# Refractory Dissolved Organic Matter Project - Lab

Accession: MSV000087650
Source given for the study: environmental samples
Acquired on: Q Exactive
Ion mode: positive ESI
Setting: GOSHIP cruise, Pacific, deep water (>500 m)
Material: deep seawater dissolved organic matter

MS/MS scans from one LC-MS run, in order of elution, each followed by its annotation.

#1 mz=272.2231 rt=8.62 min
strong (>30%): 240.1951 [C14H26NO2+ (loss of CH4O)]
medium (5-30%): 177.1631 [C13H21+ (loss of C2H9NO3)] 194.1896 [C13H24N+ (loss of C2H6O3)] 195.1736 [C13H23O+ (loss of C2H7NO2)] 212.2002 [C13H26NO+ (loss of C2H4O2)]
weak (<5%): 187.1474 [C14H19+ (loss of CH11NO3)] 121.1007 241.1788 222.1843 95.0850 223.1684
-> Ion C15H30NO3+, likely [M+H]+ of C15H29NO3; structure open.

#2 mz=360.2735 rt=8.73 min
strong (>30%): 160.0965 [C7H14NO3+] 227.2001 [C14H27O2+ (loss of C5H11NO3)]
medium (5-30%): 360.2736 [precursor] 228.2035 116.0702 [C5H10NO2+] 178.1070 [C7H16NO4+ (loss of C12H22O)] 100.0753 [C5H10NO+] 161.1001
weak (<5%): 128.0703 [C6H10NO2+]
-> Composition C19H38NO5+; not identified further.

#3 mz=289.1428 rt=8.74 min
strong (>30%): 289.1426 [precursor]
weak (<5%): 229.1215 [C15H17O2+ (loss of C2H4O2)] 257.1165 [C16H17O3+ (loss of CH4O)] 271.1693 215.1061 [C14H15O2+ (loss of C3H6O2)] 279.0221 243.1723 229.1569 215.1416 [C15H19O+ (loss of C2H2O3)] 271.1307 [C17H19O3+ (loss of H2O)] 189.1266 [C13H17O+ (loss of C4H4O3)] 201.1272 [C14H17O+ (loss of C3H4O3)] 257.1533 243.1372 [C16H19O2+ (loss of CH2O2)]
-> Composition C17H21O4+; not identified further.

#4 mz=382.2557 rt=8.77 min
strong (>30%): 382.2564 [precursor]
medium (5-30%): 160.0963 [C7H14NO3+]
weak (<5%): 101.9686 243.0016 94.8557 123.9487 306.7922 192.8024 209.8314 244.1924 154.0490 [C7H8NO3+] 58.0644 [C3H8N+]
-> Ion C19H37NNaO5+, likely [M+Na]+ of C19H37NO5; structure open. Another ion of the same compound would help confirm this.

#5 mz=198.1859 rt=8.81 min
strong (>30%): 198.1844 [precursor] 163.1476 [C12H19+ (loss of H2O + NH3)]
medium (5-30%): 181.1581 [C12H21O+ (loss of NH3)] 83.0850 [C6H11+ (loss of C6H13NO)] 97.1006 [C7H13+ (loss of C5H11NO)] 114.0907 [C6H12NO+ (loss of C6H12)] 128.1065 [C7H14NO+ (loss of C5H10)]
weak (<5%): 125.0957 [C8H13O+ (loss of C4H11N)] 100.0751 [C5H10NO+ (loss of C7H14)] 107.0850 [C8H11+ (loss of C4H13NO)] 111.0799 [C7H11O+ (loss of C5H13N)] 142.1220 [C8H16NO+ (loss of C4H8)] 121.1007 [C9H13+ (loss of C3H11NO)] 81.0694 [C6H9+ (loss of C6H15NO)] 139.1474 [C10H19+ (loss of C2H5NO)] 109.1005 [C8H13+ (loss of C4H11NO)] 97.0642 [C6H9O+ (loss of C6H15N)] 95.0850 [C7H11+ (loss of C5H13NO)] 123.1161 [C9H15+ (loss of C3H9NO)] 135.1159 [C10H15+ (loss of C2H9NO)] 93.0695 [C7H9+ (loss of C5H15NO)] 188.0571
-> Composition C12H24NO+; not identified further.

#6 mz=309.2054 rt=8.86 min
strong (>30%): 193.1217 [C12H17O2+ (loss of C6H12O2)] 277.1790 [C17H25O3+ (loss of CH4O)] 249.1841 [C16H25O2+ (loss of C2H4O2)] 221.1165 [C13H17O3+ (loss of C5H12O)] 281.2105 [C17H29O3+ (loss of CO)] 115.0384 [C5H7O3+ (loss of C13H22O)] 175.1112 [C12H15O+ (loss of C6H14O3)]
medium (5-30%): 179.1062 [C11H15O2+ (loss of C7H14O2)] 253.1422 [C14H21O4+ (loss of C4H8)] 165.0541 [C9H9O3+ (loss of C9H20O)] 197.0799 [C10H13O4+ (loss of C8H16)] 209.1165 [C12H17O3+ (loss of C6H12O)] 137.0592 [C8H9O2+ (loss of C10H20O2)] 203.1059 225.1474 [C13H21O3+ (loss of C5H8O)] 239.1263 [C13H19O4+ (loss of C5H10)] 85.0278 [C4H5O2+] 133.1007 [C10H13+ (loss of C8H16O4)] 83.0850 [C6H11+] 167.1064 [C10H15O2+ (loss of C8H14O2)] 207.1013 [C12H15O3+ (loss of C6H14O)] 291.1957
-> Composition C18H29O4+; not identified further.

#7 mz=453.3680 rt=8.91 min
strong (>30%): 210.1846 [C13H24NO+] 227.2111 [C13H27N2O+]
medium (5-30%): 196.1691 [C12H22NO+] 226.1796 [C13H24NO2+] 213.1954 [C12H25N2O+] 209.2005 [C13H25N2+]
weak (<5%): 418.3307 [C26H44NO3+ (loss of H2O + NH3)] 417.3460 [C26H45N2O2+ (loss of 2 H2O)] 436.3402 228.1952 245.1738 435.3567
-> Best ion formula, uncertain: C26H49N2O4+.

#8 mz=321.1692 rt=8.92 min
strong (>30%): 321.1685 [precursor] 229.1214 [C15H17O2+ (loss of C3H8O3)] 261.1463 [C16H21O3+ (loss of C2H4O2)] 89.0591
medium (5-30%): 289.1422 [C17H21O4+ (loss of CH4O)] 233.0796 [C13H13O4+ (loss of C5H12O)] 133.0856 71.0852 [C5H11+] 219.1367 [C14H19O2+ (loss of C4H6O3)] 303.1945 85.1005 [C6H13+] 293.1523 289.1784 303.1587 [C18H23O4+ (loss of H2O)] 195.1216 [C8H19O5+ (loss of C10H6)] 205.0843 [C12H13O3+ (loss of C6H12O2)] 243.1362 [C16H19O2+ (loss of C2H6O3)] 247.1305 247.0939 275.1991 187.1103 [C13H15O+ (loss of C5H10O4)] 215.1046
-> Ion C18H25O5+, likely [M+H]+ of C18H24O5; structure open.

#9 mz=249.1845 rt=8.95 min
strong (>30%): 249.1834 [precursor]
medium (5-30%): 213.1631 [C16H21+ (loss of 2 H2O)] 231.1736 [C16H23O+ (loss of H2O)] 203.1788 [C15H23+ (loss of CH2O2)] 221.1892 [C15H25O+ (loss of CO)] 163.1476 [C12H19+ (loss of C4H6O2)] 207.1736 [C14H23O+ (loss of C2H2O)] 189.1629 [C14H21+ (loss of C2H4O2)] 221.1322
weak (<5%): 174.9521 161.1319 [C12H17+ (loss of C4H8O2)] 173.1317 [C13H17+ (loss of C3H8O2)] 229.0633 133.1007 [C10H13+ (loss of C6H12O2)] 189.1256 189.0906 177.1630 [C13H21+ (loss of C3H4O2)] 147.1165 [C11H15+ (loss of C5H10O2)] 175.1109 [C12H15O+ (loss of C4H10O)] 243.0790 221.0962 165.1261 [C11H17O+ (loss of C5H8O)]
-> Composition C16H25O2+; not identified further.

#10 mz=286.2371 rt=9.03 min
strong (>30%): 254.2106 [C15H28NO2+ (loss of CH4O)]
medium (5-30%): 191.1787 [C14H23+ (loss of C2H9NO3)] 209.1894 [C14H25O+ (loss of C2H7NO2)] 208.2052 [C14H26N+ (loss of C2H6O3)] 255.2141 226.2157 [C14H28NO+ (loss of C2H4O2)]
weak (<5%): 236.1998 [C15H26NO+ (loss of CH6O2)] 109.1006 [C8H13+ (loss of C8H19NO3)] 135.1163 [C10H15+ (loss of C6H17NO3)] 95.0850 237.1841 201.1630 121.1007 152.1427 218.1897 255.1939
-> Ion C16H32NO3+, likely [M+H]+ of C16H31NO3; structure open.

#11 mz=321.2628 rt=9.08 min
strong (>30%): 89.0592 133.0855
medium (5-30%): 195.1221 [C8H19O5+ (loss of C9H18)] 71.0851 [C5H11+] 85.1007 [C6H13+] 107.0697 [C4H11O3+] 151.0960 [C6H15O4+ (loss of C11H22O)] 177.1117 130.0859 57.0700 [C4H9+]
weak (<5%): 73.0645 69.0693
-> Ion C17H37O5+, likely [M+H]+ of C17H36O5; structure open. Likely class: Organooxygen compounds.
Structure candidates for C17H36O5 [M+H]+, most likely first: 2-[2-[2-(2-nonoxyethoxy)ethoxy]ethoxy]ethanol, CCCCCCCCCOCCOCCOCCOCCO 49% | 2-[2-[2-[2-(7-methyloctoxy)ethoxy]ethoxy]ethoxy]ethanol, CC(C)CCCCCCOCCOCCOCCOCCO 4% | 2-[2-[2-[2-(2-methyloctoxy)ethoxy]ethoxy]ethoxy]ethanol, CCCCCCC(C)COCCOCCOCCOCCO 4% | 2-[2-[2-[2-(3-methyloctoxy)ethoxy]ethoxy]ethoxy]ethanol, CCCCCC(C)CCOCCOCCOCCOCCO 4% | 2-[2-[2-[2-(6-methyloctoxy)ethoxy]ethoxy]ethoxy]ethanol, CCC(C)CCCCCOCCOCCOCCOCCO 3% | other 36%

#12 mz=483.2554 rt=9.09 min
strong (>30%): 483.2560 [precursor] 225.1092 [C10H18NaO4+] 281.1353 [C13H22NaO5+]
medium (5-30%): 259.1531 [C13H23O5+]
weak (<5%): 203.1270 [C10H19O4+] 189.1125 226.1797 295.1513 125.0954 211.0938
-> Ion C23H40NaO9+, likely [M+Na]+ of C23H40O9; structure open. Likely class: Glycerolipids.
